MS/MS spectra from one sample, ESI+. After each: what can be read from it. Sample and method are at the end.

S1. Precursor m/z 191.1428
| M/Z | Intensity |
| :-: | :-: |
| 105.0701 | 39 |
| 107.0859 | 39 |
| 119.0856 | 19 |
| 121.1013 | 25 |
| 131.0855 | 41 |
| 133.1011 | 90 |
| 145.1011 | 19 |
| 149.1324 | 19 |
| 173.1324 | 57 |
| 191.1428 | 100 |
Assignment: The ion is C13H19O+. Collision energy 27.5.
Chance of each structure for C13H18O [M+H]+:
4-(2,6,6-trimethylcyclohex-2-en-1-ylidene)but-3-en-2-one, CC(=O)C=C=C1C(C)=CCCC1(C)C: 25%
4-(6,6-dimethyl-2-bicyclo[3.1.1]hept-2-enyl)but-3-en-2-one, CC(=O)C=CC1=CCC2CC1C2(C)C: 7%
6,10-dimethylundeca-3,5,7,9-tetraen-2-one, CC(=O)C=CC=C(C)C=CC=C(C)C: 4%
CC(=O)C=CC1=C(C)CC2C1C2(C)C: 4%
other: 60%
Annotated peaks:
191.1428 C13H19O+ precursor
173.1324 C13H17+ loss of H2O
149.1324 C11H17+ loss of C2H2O
145.1011 C11H13+ loss of C2H6O
133.1011 C10H13+ loss of C3H6O
131.0855 C10H11+ loss of C3H8O
121.1013 C9H13+ loss of C4H6O
119.0856 C9H11+ loss of C4H8O
107.0859 C8H11+ loss of C5H8O
105.0701 C8H9+ loss of C5H10O

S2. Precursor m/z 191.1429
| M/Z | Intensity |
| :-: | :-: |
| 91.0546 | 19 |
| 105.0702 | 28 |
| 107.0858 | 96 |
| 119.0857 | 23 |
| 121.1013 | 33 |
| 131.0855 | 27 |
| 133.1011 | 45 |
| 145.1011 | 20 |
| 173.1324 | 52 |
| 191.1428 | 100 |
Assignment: The ion is C13H19O+. Collision energy 27.5.
Annotated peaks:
191.1428 C13H19O+ precursor
173.1324 C13H17+ loss of H2O
145.1011 C11H13+ loss of C2H6O
133.1011 C10H13+ loss of C3H6O
131.0855 C10H11+ loss of C3H8O
121.1013 C9H13+ loss of C4H6O
119.0857 C9H11+ loss of C4H8O
107.0858 C8H11+ loss of C5H8O
105.0702 C8H9+ loss of C5H10O
91.0546 C7H7+

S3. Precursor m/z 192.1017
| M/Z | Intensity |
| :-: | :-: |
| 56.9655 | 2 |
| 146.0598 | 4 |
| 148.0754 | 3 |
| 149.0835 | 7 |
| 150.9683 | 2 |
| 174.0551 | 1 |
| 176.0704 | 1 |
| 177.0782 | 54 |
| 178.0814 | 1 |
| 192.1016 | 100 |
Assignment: The ion is C11H14NO2+. Collision energy 27.5.
Annotated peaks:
192.1016 C11H14NO2+ precursor
177.0782 C10H11NO2+•
149.0835 C9H11NO+•
148.0754 C9H10NO+ loss of C2H4O
146.0598 C9H8NO+ loss of C2H6O

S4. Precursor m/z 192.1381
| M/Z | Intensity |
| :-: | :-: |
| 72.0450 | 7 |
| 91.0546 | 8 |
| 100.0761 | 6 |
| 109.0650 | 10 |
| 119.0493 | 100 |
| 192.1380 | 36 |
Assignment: Level 2: DEET | C12H17NO | [M+H]+ | CCN(CC)C(=O)c1cccc(C)c1. Collision energy 27.5.
Annotated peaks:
192.1380 C12H18NO+ precursor
119.0493 C8H7O+ loss of C4H11N
109.0650 C7H9O+ loss of C5H9N
100.0761 C5H10NO+ loss of C7H8
91.0546 C7H7+
72.0450 C3H6NO+

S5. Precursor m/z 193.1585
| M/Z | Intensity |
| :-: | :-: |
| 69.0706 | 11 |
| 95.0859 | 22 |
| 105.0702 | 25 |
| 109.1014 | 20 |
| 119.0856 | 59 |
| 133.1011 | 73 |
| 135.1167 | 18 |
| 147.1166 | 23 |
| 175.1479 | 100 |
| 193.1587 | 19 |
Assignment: The ion is C13H21O+. Collision energy 27.5.
Annotated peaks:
193.1587 C13H21O+ precursor
175.1479 C13H19+ loss of H2O
147.1166 C11H15+ loss of C2H6O
135.1167 C10H15+ loss of C3H6O
133.1011 C10H13+ loss of C3H8O
119.0856 C9H11+ loss of C4H10O
109.1014 C8H13+ loss of C5H8O
105.0702 C8H9+ loss of C5H12O
95.0859 C7H11+ loss of C6H10O
69.0706 C5H9+

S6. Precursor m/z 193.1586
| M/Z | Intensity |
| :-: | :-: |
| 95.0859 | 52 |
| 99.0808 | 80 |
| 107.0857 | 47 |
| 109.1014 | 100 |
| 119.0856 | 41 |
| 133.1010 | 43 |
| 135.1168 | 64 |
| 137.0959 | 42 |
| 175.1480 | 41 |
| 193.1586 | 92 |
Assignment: Ion C13H21O+, likely [M+H]+ of C13H20O; structure open. Collision energy 27.5.
Chance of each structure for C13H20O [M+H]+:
Ionone, CC(=O)C=CC1C(C)=CCCC1(C)C: 13%
pseudoionone, CC(=O)C=CC=C(C)CCC=C(C)C: 13%
Edulan II, CC1CC=C2C(C)(C)CC=CC2(C)O1: 3%
other: 71%
Annotated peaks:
193.1586 C13H21O+ precursor
175.1480 C13H19+ loss of H2O
137.0959 C9H13O+ loss of C4H8
135.1168 C10H15+ loss of C3H6O
133.1010 C10H13+ loss of C3H8O
119.0856 C9H11+ loss of C4H10O
109.1014 C8H13+ loss of C5H8O
107.0857 C8H11+ loss of C5H10O
99.0808 C6H11O+ loss of C7H10
95.0859 C7H11+ loss of C6H10O

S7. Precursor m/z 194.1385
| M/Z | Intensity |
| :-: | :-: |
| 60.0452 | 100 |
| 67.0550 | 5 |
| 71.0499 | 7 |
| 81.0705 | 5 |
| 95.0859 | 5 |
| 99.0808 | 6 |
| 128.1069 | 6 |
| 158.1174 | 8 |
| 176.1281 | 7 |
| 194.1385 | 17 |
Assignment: The ion is C8H20NO4+. Collision energy 27.5.
Annotated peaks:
194.1385 C8H20NO4+ precursor
176.1281 C8H18NO3+ loss of H2O
158.1174 C8H16NO2+ loss of 2 H2O
128.1069 C7H14NO+ loss of CH6O3
99.0808 C6H11O+ loss of C2H9NO3
95.0859 C7H11+ loss of CH9NO4
81.0705 C6H9+
71.0499 C4H7O+
67.0550 C5H7+
60.0452 C2H6NO+

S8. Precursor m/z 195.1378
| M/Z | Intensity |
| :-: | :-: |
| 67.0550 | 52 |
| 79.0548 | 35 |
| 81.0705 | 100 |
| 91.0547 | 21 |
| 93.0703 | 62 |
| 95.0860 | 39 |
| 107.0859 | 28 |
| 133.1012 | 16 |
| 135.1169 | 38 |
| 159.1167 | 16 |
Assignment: The ion is C12H19O2+. Collision energy 27.5.
Annotated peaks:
159.1167 C12H15+ loss of 2 H2O
135.1169 C10H15+ loss of C2H4O2
133.1012 C10H13+ loss of C2H6O2
107.0859 C8H11+ loss of C4H8O2
95.0860 C7H11+
93.0703 C7H9+
91.0547 C7H7+
81.0705 C6H9+
79.0548 C6H7+
67.0550 C5H7+

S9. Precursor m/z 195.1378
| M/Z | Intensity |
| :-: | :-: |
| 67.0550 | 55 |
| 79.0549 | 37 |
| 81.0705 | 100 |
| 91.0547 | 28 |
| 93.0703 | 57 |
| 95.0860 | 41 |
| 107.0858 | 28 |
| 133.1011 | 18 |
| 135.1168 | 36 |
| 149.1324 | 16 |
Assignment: The ion is C12H19O2+. Collision energy 27.5.
Annotated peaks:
149.1324 C11H17+ loss of CH2O2
135.1168 C10H15+ loss of C2H4O2
133.1011 C10H13+ loss of C2H6O2
107.0858 C8H11+ loss of C4H8O2
95.0860 C7H11+
93.0703 C7H9+
91.0547 C7H7+
81.0705 C6H9+
79.0549 C6H7+
67.0550 C5H7+

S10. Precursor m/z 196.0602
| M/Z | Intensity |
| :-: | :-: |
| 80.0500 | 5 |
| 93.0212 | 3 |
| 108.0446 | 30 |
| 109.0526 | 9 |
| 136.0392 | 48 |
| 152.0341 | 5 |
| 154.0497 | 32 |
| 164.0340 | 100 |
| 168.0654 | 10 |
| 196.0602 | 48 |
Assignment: Ion C9H10NO4+, likely [M+H]+ of C9H9NO4; structure open. Collision energy 27.5.
Annotated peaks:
196.0602 C9H10NO4+ precursor
168.0654 C8H10NO3+ loss of CO
164.0340 C8H6NO3+ loss of CH4O
154.0497 C7H8NO3+ loss of C2H2O
152.0341 C7H6NO3+ loss of C2H4O
136.0392 C7H6NO2+ loss of C2H4O2
108.0446 C6H6NO+ loss of C3H4O3
80.0500 C5H6N+

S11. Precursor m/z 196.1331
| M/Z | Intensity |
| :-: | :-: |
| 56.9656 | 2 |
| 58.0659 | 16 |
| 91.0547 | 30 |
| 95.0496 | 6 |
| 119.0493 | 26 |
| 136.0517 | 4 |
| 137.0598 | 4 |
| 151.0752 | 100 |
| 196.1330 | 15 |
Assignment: The ion is C11H18NO2+. Collision energy 27.5.
Annotated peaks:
196.1330 C11H18NO2+ precursor
151.0752 C9H11O2+ loss of C2H7N
137.0598 C8H9O2+ loss of C3H9N
119.0493 C8H7O+ loss of C3H11NO
95.0496 C6H7O+
91.0547 C7H7+
58.0659 C3H8N+

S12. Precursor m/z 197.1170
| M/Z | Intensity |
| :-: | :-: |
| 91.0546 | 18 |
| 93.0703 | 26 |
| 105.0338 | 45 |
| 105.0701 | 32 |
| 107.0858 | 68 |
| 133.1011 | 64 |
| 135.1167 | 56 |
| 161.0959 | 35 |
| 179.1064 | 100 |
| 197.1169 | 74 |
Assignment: Level 2: Loliolide | C11H16O3 | [M+H]+ | CC1(C)CC(O)CC2(C)OC(=O)C=C12. Collision energy 27.5.
Annotated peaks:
197.1169 C11H17O3+ precursor
179.1064 C11H15O2+ loss of H2O
161.0959 C11H13O+ loss of 2 H2O
135.1167 C10H15+ loss of CH2O3
133.1011 C10H13+ loss of CH2O2 + H2O
107.0858 C8H11+ loss of C3H6O3
105.0701 C8H9+ loss of C3H8O3
93.0703 C7H9+
91.0546 C7H7+

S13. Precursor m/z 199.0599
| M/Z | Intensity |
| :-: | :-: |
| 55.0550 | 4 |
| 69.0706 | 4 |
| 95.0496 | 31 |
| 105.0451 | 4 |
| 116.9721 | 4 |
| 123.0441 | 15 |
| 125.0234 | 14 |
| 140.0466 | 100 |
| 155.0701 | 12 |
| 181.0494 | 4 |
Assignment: C9H10O5, seen as [M+H]+. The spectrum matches Syringic acid, COc1cc(C(=O)O)cc(OC)c1O (MSI level 2). Collision energy 27.5.
Annotated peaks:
181.0494 C9H9O4+ loss of H2O
155.0701 C8H11O3+ loss of CO2
140.0466 C7H8O3+•
125.0234 C6H5O3+ loss of C3H6O2
123.0441 C7H7O2+ loss of C2H4O3
95.0496 C6H7O+

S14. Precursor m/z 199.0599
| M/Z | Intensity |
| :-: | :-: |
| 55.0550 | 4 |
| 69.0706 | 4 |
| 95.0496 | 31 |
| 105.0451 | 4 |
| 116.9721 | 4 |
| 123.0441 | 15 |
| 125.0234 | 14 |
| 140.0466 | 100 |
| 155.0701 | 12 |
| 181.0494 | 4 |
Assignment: Putatively Syringic acid (C9H10O5, [M+H]+): COc1cc(C(=O)O)cc(OC)c1O. Collision energy 27.5.
Annotated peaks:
181.0494 C9H9O4+ loss of H2O
155.0701 C8H11O3+ loss of CO2
140.0466 C7H8O3+•
125.0234 C6H5O3+ loss of C3H6O2
123.0441 C7H7O2+ loss of C2H4O3
95.0496 C6H7O+

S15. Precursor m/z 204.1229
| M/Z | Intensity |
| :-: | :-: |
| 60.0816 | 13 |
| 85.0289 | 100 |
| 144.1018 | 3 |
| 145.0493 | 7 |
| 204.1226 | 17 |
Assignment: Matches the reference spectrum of Acetylcarnitine. Formula C9H17NO4, ion [M+H]+, structure CC(=O)OC(CC(=O)[O-])C[N+](C)(C)C. In shorthand, CAR 2:0. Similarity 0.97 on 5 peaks. Collision energy 27.5.
Annotated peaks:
204.1226 C9H18NO4+ precursor
145.0493 C6H9O4+ loss of C3H9N
144.1018 C7H14NO2+ loss of C2H4O2
85.0289 C4H5O2+ acylcarnitine marker
60.0816 C3H10N+ protonated trimethylamine

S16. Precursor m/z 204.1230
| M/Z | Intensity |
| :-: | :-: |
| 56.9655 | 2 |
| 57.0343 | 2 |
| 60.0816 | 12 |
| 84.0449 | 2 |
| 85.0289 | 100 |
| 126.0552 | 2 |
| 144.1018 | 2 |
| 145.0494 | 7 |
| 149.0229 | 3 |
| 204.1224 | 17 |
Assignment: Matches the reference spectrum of Acetylcarnitine. Formula C9H17NO4, ion [M+H]+, structure CC(=O)OC(CC(=O)[O-])C[N+](C)(C)C. In shorthand, CAR 2:0. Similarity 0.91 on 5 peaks. Collision energy 27.5.
Annotated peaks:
204.1224 C9H18NO4+ precursor
145.0494 C6H9O4+ loss of C3H9N
144.1018 C7H14NO2+ loss of C2H4O2
85.0289 C4H5O2+ acylcarnitine marker
60.0816 C3H10N+ protonated trimethylamine
57.0343 C3H5O+

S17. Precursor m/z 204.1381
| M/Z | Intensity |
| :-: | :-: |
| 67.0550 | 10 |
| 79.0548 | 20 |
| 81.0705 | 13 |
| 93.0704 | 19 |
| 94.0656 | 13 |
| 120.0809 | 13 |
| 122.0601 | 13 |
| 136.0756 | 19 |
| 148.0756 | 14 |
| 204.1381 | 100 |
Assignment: The ion is C13H18NO+. Collision energy 27.5.
Annotated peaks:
204.1381 C13H18NO+ precursor
148.0756 C9H10NO+ loss of C4H8
136.0756 C8H10NO+ loss of C5H8
122.0601 C7H8NO+ loss of C6H10
120.0809 C8H10N+ loss of C5H8O
94.0656 C6H8N+
93.0704 C7H9+
81.0705 C6H9+
79.0548 C6H7+
67.0550 C5H7+

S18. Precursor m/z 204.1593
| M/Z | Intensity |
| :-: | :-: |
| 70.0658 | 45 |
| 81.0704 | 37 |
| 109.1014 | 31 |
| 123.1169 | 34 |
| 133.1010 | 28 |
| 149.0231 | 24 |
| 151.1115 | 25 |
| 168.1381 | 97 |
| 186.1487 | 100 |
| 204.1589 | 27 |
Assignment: The ion is C10H22NO3+. Collision energy 27.5.
Annotated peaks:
204.1589 C10H22NO3+ precursor
186.1487 C10H20NO2+ loss of H2O
168.1381 C10H18NO+ loss of 2 H2O
151.1115 C10H15O+ loss of 2 H2O + NH3
133.1010 C10H13+ loss of H9NO3
123.1169 C9H15+ loss of CH7NO3
109.1014 C8H13+ loss of C2H9NO3
81.0704 C6H9+
70.0658 C4H8N+

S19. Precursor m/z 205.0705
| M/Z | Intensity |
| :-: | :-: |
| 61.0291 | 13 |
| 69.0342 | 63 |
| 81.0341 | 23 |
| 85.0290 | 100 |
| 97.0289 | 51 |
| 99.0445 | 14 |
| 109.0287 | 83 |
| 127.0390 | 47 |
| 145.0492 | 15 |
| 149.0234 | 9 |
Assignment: The ion is C8H13O6+. Collision energy 27.5.
Annotated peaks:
145.0492 C6H9O4+ loss of C2H4O2
127.0390 C6H7O3+ loss of C2H6O3
109.0287 C6H5O2+ loss of C2H8O4
99.0445 C5H7O2+
97.0289 C5H5O2+
85.0290 C4H5O2+
81.0341 C5H5O+
69.0342 C4H5O+
61.0291 C2H5O2+

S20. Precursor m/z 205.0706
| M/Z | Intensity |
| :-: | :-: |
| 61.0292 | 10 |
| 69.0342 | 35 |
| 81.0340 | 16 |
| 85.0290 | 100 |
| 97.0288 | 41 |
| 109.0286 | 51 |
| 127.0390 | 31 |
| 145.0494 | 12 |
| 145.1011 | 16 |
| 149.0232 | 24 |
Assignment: The ion is C8H13O6+. Collision energy 27.5.
Annotated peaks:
145.0494 C6H9O4+ loss of C2H4O2
127.0390 C6H7O3+ loss of C2H6O3
109.0286 C6H5O2+ loss of C2H8O4
97.0288 C5H5O2+
85.0290 C4H5O2+
81.0340 C5H5O+
69.0342 C4H5O+
61.0292 C2H5O2+

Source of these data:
Source given for the study: Aconitum carmichaelii
Acquired on: Q Exactive
Project: Reference metabolome of Aconitum carmichaelii, several tissues, redundant spectra removed
